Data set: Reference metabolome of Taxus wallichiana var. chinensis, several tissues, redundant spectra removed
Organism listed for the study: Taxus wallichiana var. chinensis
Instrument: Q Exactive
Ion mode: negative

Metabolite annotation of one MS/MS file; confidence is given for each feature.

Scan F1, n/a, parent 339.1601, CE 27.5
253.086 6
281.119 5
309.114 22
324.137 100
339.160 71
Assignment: Ion formula C21H23O4-; adduct and structure open. Estimated probability 1.00.
Assigned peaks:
- m/z 339.160 precursor
- m/z 324.137 C20H20O4-•
- m/z 309.114 C19H17O4- (C2H6 lost)
- m/z 281.119 C18H17O3- (C3H6O lost)

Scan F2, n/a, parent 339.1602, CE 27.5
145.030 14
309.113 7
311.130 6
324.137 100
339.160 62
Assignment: Ion formula C21H23O4-; adduct and structure open. Estimated probability 1.00.
Assigned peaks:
- m/z 339.160 precursor
- m/z 324.137 C20H20O4-•
- m/z 311.130 C19H19O4- (C2H4 lost)
- m/z 309.113 C19H17O4- (C2H6 lost)
- m/z 145.030 C9H5O2- (C12H18O2 lost)

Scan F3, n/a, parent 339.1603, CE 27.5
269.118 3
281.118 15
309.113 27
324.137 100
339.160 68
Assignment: Ion formula C21H23O4-; adduct and structure open. Estimated probability 1.00.
Assigned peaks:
- m/z 339.160 precursor
- m/z 324.137 C20H20O4-•
- m/z 309.113 C19H17O4- (C2H6 lost)
- m/z 281.118 C18H17O3- (C3H6O lost)

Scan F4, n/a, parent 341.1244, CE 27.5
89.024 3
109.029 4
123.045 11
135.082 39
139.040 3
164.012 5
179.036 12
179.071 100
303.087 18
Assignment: Ion C16H21O8-, likely [M-H]- of C16H22O8; structure open. Estimated probability 0.95.
Assigned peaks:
- m/z 179.071 C10H11O3- (C6H10O5 lost)
- m/z 179.036 C9H7O4- (C7H14O4 lost)
- m/z 135.082 C9H11O-
- m/z 123.045 C7H7O2-
- m/z 109.029 C6H5O2-

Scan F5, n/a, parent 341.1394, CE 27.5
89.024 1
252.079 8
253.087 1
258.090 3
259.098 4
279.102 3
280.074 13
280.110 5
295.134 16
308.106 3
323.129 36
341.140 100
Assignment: Ion formula C20H21O5-; adduct and structure open. Estimated probability 1.00.
Assigned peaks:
- m/z 341.140 precursor
- m/z 323.129 C20H19O4- (H2O lost)
- m/z 295.134 C19H19O3- (CH2O2 lost)
- m/z 280.110 C18H16O3-•
- m/z 280.074 C17H12O4-•
- m/z 279.102 C18H15O3- (C2H6O2 lost)
- m/z 259.098 C15H15O4- (C5H6O lost)
- m/z 252.079 C16H12O3-•

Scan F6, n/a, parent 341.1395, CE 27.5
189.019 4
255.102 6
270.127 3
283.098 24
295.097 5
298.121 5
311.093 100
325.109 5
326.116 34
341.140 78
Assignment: Ion formula C20H21O5-; adduct and structure open. Estimated probability 1.00.
Assigned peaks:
- m/z 341.140 precursor
- m/z 326.116 C19H18O5-•
- m/z 325.109 C19H17O5- (CH4 lost)
- m/z 311.093 C18H15O5- (C2H6 lost)
- m/z 283.098 C17H15O4- (C3H6O lost)
- m/z 255.102 C16H15O3- (C4H6O2 lost)

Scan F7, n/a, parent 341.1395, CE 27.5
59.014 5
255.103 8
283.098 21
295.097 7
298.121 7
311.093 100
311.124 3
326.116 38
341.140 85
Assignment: Ion formula C20H21O5-; adduct and structure open. Estimated probability 1.00.
Assigned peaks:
- m/z 341.140 precursor
- m/z 326.116 C19H18O5-•
- m/z 311.093 C18H15O5- (C2H6 lost)
- m/z 295.097 C18H15O4- (C2H6O lost)
- m/z 283.098 C17H15O4- (C3H6O lost)
- m/z 255.103 C16H15O3- (C4H6O2 lost)
- m/z 59.014 C2H3O2-

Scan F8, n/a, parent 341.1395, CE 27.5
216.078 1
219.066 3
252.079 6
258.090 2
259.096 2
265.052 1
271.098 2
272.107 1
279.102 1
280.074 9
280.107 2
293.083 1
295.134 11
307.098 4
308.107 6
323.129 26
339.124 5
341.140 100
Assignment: Ion formula C20H21O5-; adduct and structure open. Estimated probability 1.00.
Assigned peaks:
- m/z 341.140 precursor
- m/z 323.129 C20H19O4- (H2O lost)
- m/z 307.098 C19H15O4- (CH6O lost)
- m/z 295.134 C19H19O3- (CH2O2 lost)
- m/z 280.074 C17H12O4-•
- m/z 279.102 C18H15O3- (C2H6O2 lost)
- m/z 271.098 C16H15O4- (C4H6O lost)
- m/z 252.079 C16H12O3-•
- m/z 219.066 C12H11O4- (C8H10O lost)

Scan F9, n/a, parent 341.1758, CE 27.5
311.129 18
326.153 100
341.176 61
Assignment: Ion C21H25O4-, likely [M-H]- of C21H26O4; structure open. Estimated probability 0.99.
Assigned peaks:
- m/z 341.176 precursor
- m/z 326.153 C20H22O4-•
- m/z 311.129 C19H19O4- (C2H6 lost)

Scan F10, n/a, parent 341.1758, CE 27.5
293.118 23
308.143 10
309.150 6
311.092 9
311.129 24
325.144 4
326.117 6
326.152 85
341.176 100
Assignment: Ion C21H25O4-, likely [M-H]- of C21H26O4; structure open. Estimated probability 0.98.
Assigned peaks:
- m/z 341.176 precursor
- m/z 326.152 C20H22O4-•
- m/z 311.129 C19H19O4- (C2H6 lost)
- m/z 309.150 C20H21O3- (CH4O lost)
- m/z 308.143 C20H20O3-•
- m/z 293.118 C19H17O3- (C2H8O lost)

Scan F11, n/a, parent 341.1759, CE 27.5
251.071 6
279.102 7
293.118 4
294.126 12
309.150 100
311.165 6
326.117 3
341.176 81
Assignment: Ion C21H25O4-, likely [M-H]- of C21H26O4; structure open. Estimated probability 0.99.
Assigned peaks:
- m/z 341.176 precursor
- m/z 311.165 C20H23O3- (CH2O lost)
- m/z 309.150 C20H21O3- (CH4O lost)
- m/z 294.126 C19H18O3-•
Possible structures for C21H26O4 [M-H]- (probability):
- COC1CC2C3=C(CCC2(C)c2cc(O)c(C(C)C)cc21)C(=O)OC3: 0.20
- COC1CC2C(=Cc3c1cc(C(C)C)c(O)c3O)C=CC(=O)C2(C)C (in silico): 0.03
- none of these: 0.77

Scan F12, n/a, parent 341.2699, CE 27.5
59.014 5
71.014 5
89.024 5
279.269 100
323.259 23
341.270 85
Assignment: Ion formula C20H37O4-; adduct and structure open. Likely class: Fatty Acyls. Estimated probability 1.00.
Assigned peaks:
- m/z 341.270 precursor
- m/z 323.259 C20H35O3- (H2O lost)
- m/z 279.269 C19H35O- (CH2O3 lost)
- m/z 89.024 C3H5O3-
- m/z 71.014 C3H3O2-
- m/z 59.014 C2H3O2-

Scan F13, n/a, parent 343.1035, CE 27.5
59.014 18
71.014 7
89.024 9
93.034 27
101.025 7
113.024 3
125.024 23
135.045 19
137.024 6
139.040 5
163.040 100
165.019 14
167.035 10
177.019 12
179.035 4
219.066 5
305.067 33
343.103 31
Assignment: Ion C15H19O9-, likely [M-H]- of C15H20O9; structure open. Estimated probability 0.99.
Assigned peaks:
- m/z 343.103 precursor
- m/z 219.066 C12H11O4- (C3H8O5 lost)
- m/z 179.035 C9H7O4- (C6H12O5 lost)
- m/z 177.019 C9H5O4- (C6H14O5 lost)
- m/z 167.035 C8H7O4- (C7H12O5 lost)
- m/z 165.019 C8H5O4- (C7H14O5 lost)
- m/z 163.040 C9H7O3- (C6H12O6 lost)
- m/z 139.040 C7H7O3-
- m/z 137.024 C7H5O3-
- m/z 135.045 C8H7O2-
- m/z 125.024 C6H5O3-
- m/z 101.025 C4H5O3-
- m/z 93.034 C6H5O-
- m/z 89.024 C3H5O3-
- m/z 71.014 C3H3O2-
- m/z 59.014 C2H3O2-

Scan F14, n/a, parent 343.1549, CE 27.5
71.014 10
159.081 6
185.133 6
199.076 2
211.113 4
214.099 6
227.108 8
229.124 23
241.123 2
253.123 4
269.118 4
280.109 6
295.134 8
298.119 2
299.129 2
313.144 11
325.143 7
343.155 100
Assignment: Ion formula C20H23O5-; adduct and structure open. Estimated probability 1.00.
Assigned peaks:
- m/z 343.155 precursor
- m/z 313.144 C19H21O4- (CH2O lost)
- m/z 299.129 C18H19O4- (C2H4O lost)
- m/z 295.134 C19H19O3- (CH4O2 lost)
- m/z 269.118 C17H17O3- (C3H6O2 lost)
- m/z 253.123 C17H17O2- (C3H6O3 lost)
- m/z 241.123 C16H17O2- (C4H6O3 lost)
- m/z 229.124 C15H17O2- (C5H6O3 lost)
- m/z 227.108 C15H15O2- (C5H8O3 lost)
- m/z 214.099 C14H14O2-•
- m/z 211.113 C15H15O- (C5H8O4 lost)
- m/z 199.076 C13H11O2- (C7H12O3 lost)
- m/z 185.133 C14H17- (C6H6O5 lost)
- m/z 159.081 C11H11O- (C9H12O4 lost)
- m/z 71.014 C3H3O2-

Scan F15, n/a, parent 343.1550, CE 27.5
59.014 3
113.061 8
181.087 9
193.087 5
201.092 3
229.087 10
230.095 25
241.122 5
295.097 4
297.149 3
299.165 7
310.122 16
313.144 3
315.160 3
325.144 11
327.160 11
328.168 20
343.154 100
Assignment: Ion formula C20H23O5-; adduct and structure open. Estimated probability 1.00.
Assigned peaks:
- m/z 343.154 precursor
- m/z 325.144 C20H21O4- (H2O lost)
- m/z 315.160 C19H23O4- (CO lost)
- m/z 313.144 C19H21O4- (CH2O lost)
- m/z 310.122 C19H18O4-•
- m/z 299.165 C19H23O3- (CO2 lost)
- m/z 297.149 C19H21O3- (CH2O2 lost)
- m/z 295.097 C18H15O4- (C2H8O lost)
- m/z 230.095 C14H14O3-•
- m/z 229.087 C14H13O3- (C6H10O2 lost)
- m/z 201.092 C13H13O2- (C7H10O3 lost)
- m/z 193.087 C11H13O3- (C9H10O2 lost)
- m/z 181.087 C10H13O3- (C10H10O2 lost)
- m/z 113.061 C6H9O2-
- m/z 59.014 C2H3O2-

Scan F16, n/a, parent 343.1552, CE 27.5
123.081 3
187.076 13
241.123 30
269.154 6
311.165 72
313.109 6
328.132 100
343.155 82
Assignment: Ion formula C20H23O5-; adduct and structure open. Estimated probability 1.00.
Assigned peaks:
- m/z 343.155 precursor
- m/z 328.132 C19H20O5-•
- m/z 313.109 C18H17O5- (C2H6 lost)
- m/z 269.154 C18H21O2- (C2H2O3 lost)
- m/z 241.123 C16H17O2- (C4H6O3 lost)
- m/z 187.076 C12H11O2- (C8H12O3 lost)

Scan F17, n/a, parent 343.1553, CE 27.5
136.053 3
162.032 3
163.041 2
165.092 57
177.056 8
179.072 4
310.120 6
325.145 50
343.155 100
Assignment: Ion formula C20H23O5-; adduct and structure open. Estimated probability 1.00.
Assigned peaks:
- m/z 343.155 precursor
- m/z 325.145 C20H21O4- (H2O lost)
- m/z 179.072 C10H11O3- (C10H12O2 lost)
- m/z 177.056 C10H9O3- (C10H14O2 lost)
- m/z 165.092 C10H13O2- (C10H10O3 lost)
- m/z 163.041 C9H7O3- (C11H16O2 lost)

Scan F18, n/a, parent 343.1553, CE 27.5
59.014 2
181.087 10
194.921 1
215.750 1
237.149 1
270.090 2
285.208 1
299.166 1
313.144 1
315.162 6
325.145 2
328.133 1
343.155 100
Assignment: Ion formula C20H23O5-; adduct and structure open. Estimated probability 0.99.
Assigned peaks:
- m/z 343.155 precursor
- m/z 325.145 C20H21O4- (H2O lost)
- m/z 313.144 C19H21O4- (CH2O lost)
- m/z 299.166 C19H23O3- (CO2 lost)
- m/z 270.090 C16H14O4-•
- m/z 181.087 C10H13O3- (C10H10O2 lost)
- m/z 59.014 C2H3O2-

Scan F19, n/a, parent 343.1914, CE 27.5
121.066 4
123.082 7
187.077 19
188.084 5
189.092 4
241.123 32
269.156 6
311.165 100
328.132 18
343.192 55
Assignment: Ion formula C21H27O4-; adduct and structure open. Estimated probability 1.00.
Assigned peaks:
- m/z 343.192 precursor
- m/z 311.165 C20H23O3- (CH4O lost)
- m/z 269.156 C18H21O2- (C3H6O2 lost)
- m/z 241.123 C16H17O2- (C5H10O2 lost)
- m/z 189.092 C12H13O2- (C9H14O2 lost)
- m/z 187.077 C12H11O2- (C9H16O2 lost)
- m/z 123.082 C8H11O-
- m/z 121.066 C8H9O-

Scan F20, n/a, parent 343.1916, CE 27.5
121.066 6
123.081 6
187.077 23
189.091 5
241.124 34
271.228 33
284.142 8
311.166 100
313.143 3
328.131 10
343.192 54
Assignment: Ion formula C21H27O4-; adduct and structure open. Estimated probability 1.00.
Assigned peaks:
- m/z 343.192 precursor
- m/z 311.166 C20H23O3- (CH4O lost)
- m/z 241.124 C16H17O2- (C5H10O2 lost)
- m/z 187.077 C12H11O2- (C9H16O2 lost)
- m/z 123.081 C8H11O-
- m/z 121.066 C8H9O-

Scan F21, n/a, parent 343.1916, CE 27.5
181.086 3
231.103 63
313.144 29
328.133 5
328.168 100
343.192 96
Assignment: Ion formula C21H27O4-; adduct and structure open. Estimated probability 1.00.
Assigned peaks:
- m/z 343.192 precursor
- m/z 328.168 C20H24O4-•
- m/z 313.144 C19H21O4- (C2H6 lost)
- m/z 231.103 C14H15O3- (C7H12O lost)

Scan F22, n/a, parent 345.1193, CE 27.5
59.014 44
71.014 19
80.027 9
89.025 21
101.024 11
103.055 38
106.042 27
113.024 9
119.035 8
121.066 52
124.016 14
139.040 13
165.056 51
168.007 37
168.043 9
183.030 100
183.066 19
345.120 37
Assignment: Ion C15H21O9-, likely [M-H]- of C15H22O9; structure open. Estimated probability 0.98.
Assigned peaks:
- m/z 345.120 precursor
- m/z 183.066 C9H11O4- (C6H10O5 lost)
- m/z 183.030 C8H7O5- (C7H14O4 lost)
- m/z 168.007 C7H4O5-•
- m/z 165.056 C9H9O3- (C6H12O6 lost)
- m/z 139.040 C7H7O3-
- m/z 124.016 C6H4O3-•
- m/z 121.066 C8H9O-
- m/z 119.035 C4H7O4-
- m/z 113.024 C5H5O3-
- m/z 106.042 C7H6O-•
- m/z 103.055 C8H7-
- m/z 101.024 C4H5O3-
- m/z 89.025 C3H5O3-
- m/z 71.014 C3H3O2-
- m/z 59.014 C2H3O2-
Possible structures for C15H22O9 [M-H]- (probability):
- aucubin, OCC1=CC(O)C2C=COC(OC3OC(CO)C(O)C(O)C3O)C12: 0.21
- 8-epi-Grandifloric acid, O=C(O)C1CCC2C=COC(OC3OC(CO)C(O)C(O)C3O)C21: 0.12
- none of these: 0.67

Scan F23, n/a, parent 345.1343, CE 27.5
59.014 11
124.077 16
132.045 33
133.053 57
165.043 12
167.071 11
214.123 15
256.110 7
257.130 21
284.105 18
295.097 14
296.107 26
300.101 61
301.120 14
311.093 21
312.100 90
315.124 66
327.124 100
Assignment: Ion C19H21O6-, likely [M-H]- of C19H22O6; structure open. Likely class: 2-arylbenzofuran flavonoids. Estimated probability 0.92.
Assigned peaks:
- m/z 327.124 C19H19O5- (H2O lost)
- m/z 315.124 C18H19O5- (CH2O lost)
- m/z 312.100 C18H16O5-•
- m/z 311.093 C18H15O5- (CH6O lost)
- m/z 300.101 C17H16O5-•
- m/z 296.107 C18H16O4-•
- m/z 284.105 C17H16O4-•
- m/z 167.071 C9H11O3- (C10H10O3 lost)
- m/z 59.014 C2H3O2-
Possible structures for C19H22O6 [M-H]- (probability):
- Cedrusin, COc1cc(C2Oc3c(O)cc(CCCO)cc3C2CO)ccc1O: 0.47
- COc1cc(CCCO)cc2c1OC(c1ccc(O)c(O)c1)C2CO: 0.04
- none of these: 0.49

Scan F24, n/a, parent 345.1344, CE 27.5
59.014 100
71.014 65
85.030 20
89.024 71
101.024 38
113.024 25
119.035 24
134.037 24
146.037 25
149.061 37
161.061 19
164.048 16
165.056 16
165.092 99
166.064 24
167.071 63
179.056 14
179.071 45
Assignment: Ion C19H21O6-, likely [M-H]- of C19H22O6; structure open. Estimated probability 0.99.
Assigned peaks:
- m/z 179.071 C10H11O3- (C9H10O3 lost)
- m/z 179.056 C6H11O6- (C13H10 lost)
- m/z 167.071 C9H11O3- (C10H10O3 lost)
- m/z 166.064 C9H10O3-•
- m/z 165.092 C10H13O2- (C9H8O4 lost)
- m/z 165.056 C9H9O3- (C10H12O3 lost)
- m/z 164.048 C9H8O3-•
- m/z 161.061 C10H9O2- (C9H12O4 lost)
- m/z 149.061 C9H9O2- (C10H12O4 lost)
- m/z 146.037 C9H6O2-•
- m/z 134.037 C8H6O2-•
- m/z 119.035 C4H7O4-
- m/z 113.024 C5H5O3-
- m/z 101.024 C4H5O3-
- m/z 89.024 C3H5O3-
- m/z 85.030 C4H5O2-
- m/z 71.014 C3H3O2-
- m/z 59.014 C2H3O2-
Possible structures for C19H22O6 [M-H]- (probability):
- COc1cc(C2Oc3cc(CCCO)ccc3OC2CO)ccc1O: 0.31
- COc1cc(C2Oc3ccc(CCCO)cc3OC2CO)ccc1O: 0.08
- COc1cc(C2Oc3cc(CC(C)O)ccc3OC2CO)ccc1O: 0.05
- none of these: 0.56

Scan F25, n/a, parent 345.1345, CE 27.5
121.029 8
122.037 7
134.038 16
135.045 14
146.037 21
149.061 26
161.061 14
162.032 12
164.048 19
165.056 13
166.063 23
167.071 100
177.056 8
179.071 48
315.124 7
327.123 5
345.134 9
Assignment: Ion C19H21O6-, likely [M-H]- of C19H22O6; structure open. Estimated probability 1.00.
Assigned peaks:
- m/z 345.134 precursor
- m/z 327.123 C19H19O5- (H2O lost)
- m/z 315.124 C18H19O5- (CH2O lost)
- m/z 179.071 C10H11O3- (C9H10O3 lost)
- m/z 177.056 C10H9O3- (C9H12O3 lost)
- m/z 167.071 C9H11O3- (C10H10O3 lost)
- m/z 166.063 C9H10O3-•
- m/z 165.056 C9H9O3- (C10H12O3 lost)
- m/z 164.048 C9H8O3-•
- m/z 162.032 C9H6O3-•
- m/z 161.061 C10H9O2- (C9H12O4 lost)
- m/z 149.061 C9H9O2- (C10H12O4 lost)
- m/z 146.037 C9H6O2-•
- m/z 135.045 C8H7O2-
- m/z 134.038 C8H6O2-•
- m/z 121.029 C7H5O2-
Possible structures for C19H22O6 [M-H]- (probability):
- COc1cc(C2Oc3cc(CCCO)ccc3OC2CO)ccc1O: 0.11
- COc1cc(C2Oc3ccc(CCCO)cc3OC2CO)ccc1O: 0.03
- none of these: 0.86

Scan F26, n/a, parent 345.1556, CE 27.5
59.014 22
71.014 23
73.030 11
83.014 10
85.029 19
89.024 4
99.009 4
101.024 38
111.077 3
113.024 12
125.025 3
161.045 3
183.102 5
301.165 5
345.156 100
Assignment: Ion formula C16H25O8-; adduct and structure open. Estimated probability 1.00.
Assigned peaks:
- m/z 345.156 precursor
- m/z 301.165 C15H25O6- (CO2 lost)
- m/z 183.102 C10H15O3- (C6H10O5 lost)
- m/z 161.045 C6H9O5- (C10H16O3 lost)
- m/z 125.025 C6H5O3-
- m/z 113.024 C5H5O3-
- m/z 101.024 C4H5O3-
- m/z 99.009 C4H3O3-
- m/z 89.024 C3H5O3-
- m/z 85.029 C4H5O2-
- m/z 83.014 C4H3O2-
- m/z 73.030 C3H5O2-
- m/z 71.014 C3H3O2-
- m/z 59.014 C2H3O2-

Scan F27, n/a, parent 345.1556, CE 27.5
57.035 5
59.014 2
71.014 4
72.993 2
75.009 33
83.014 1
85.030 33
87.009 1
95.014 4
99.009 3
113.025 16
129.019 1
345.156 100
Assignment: Ion C16H25O8-, likely [M-H]- of C16H26O8; structure open. Estimated probability 0.93.
Assigned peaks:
- m/z 345.156 precursor
- m/z 113.025 C5H5O3-
- m/z 99.009 C4H3O3-
- m/z 95.014 C5H3O2-
- m/z 85.030 C4H5O2-
- m/z 75.009 C2H3O3-
- m/z 72.993 C2HO3-
- m/z 71.014 C3H3O2-
- m/z 59.014 C2H3O2-
- m/z 57.035 C3H5O-

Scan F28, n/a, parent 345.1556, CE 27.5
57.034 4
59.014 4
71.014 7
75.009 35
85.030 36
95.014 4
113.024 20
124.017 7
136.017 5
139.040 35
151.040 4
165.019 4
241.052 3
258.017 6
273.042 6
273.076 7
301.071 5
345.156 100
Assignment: Ion C16H25O8-, likely [M-H]- of C16H26O8; structure open. Estimated probability 0.99.
Assigned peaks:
- m/z 345.156 precursor
- m/z 165.019 C8H5O4- (C8H20O4 lost)
- m/z 151.040 C8H7O3- (C8H18O5 lost)
- m/z 139.040 C7H7O3-
- m/z 136.017 C7H4O3-•
- m/z 124.017 C6H4O3-•
- m/z 113.024 C5H5O3-
- m/z 95.014 C5H3O2-
- m/z 85.030 C4H5O2-
- m/z 75.009 C2H3O3-
- m/z 71.014 C3H3O2-
- m/z 59.014 C2H3O2-
- m/z 57.034 C3H5O-

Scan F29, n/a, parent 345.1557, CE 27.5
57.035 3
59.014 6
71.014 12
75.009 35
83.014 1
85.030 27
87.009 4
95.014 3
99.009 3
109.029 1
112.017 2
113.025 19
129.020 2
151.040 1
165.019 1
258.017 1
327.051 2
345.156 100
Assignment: Ion C16H25O8-, likely [M-H]- of C16H26O8; structure open. Estimated probability 0.92.
Assigned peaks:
- m/z 345.156 precursor
- m/z 151.040 C8H7O3- (C8H18O5 lost)
- m/z 129.020 C5H5O4-
- m/z 113.025 C5H5O3-
- m/z 99.009 C4H3O3-
- m/z 95.014 C5H3O2-
- m/z 87.009 C3H3O3-
- m/z 85.030 C4H5O2-
- m/z 75.009 C2H3O3-
- m/z 71.014 C3H3O2-
- m/z 59.014 C2H3O2-
- m/z 57.035 C3H5O-
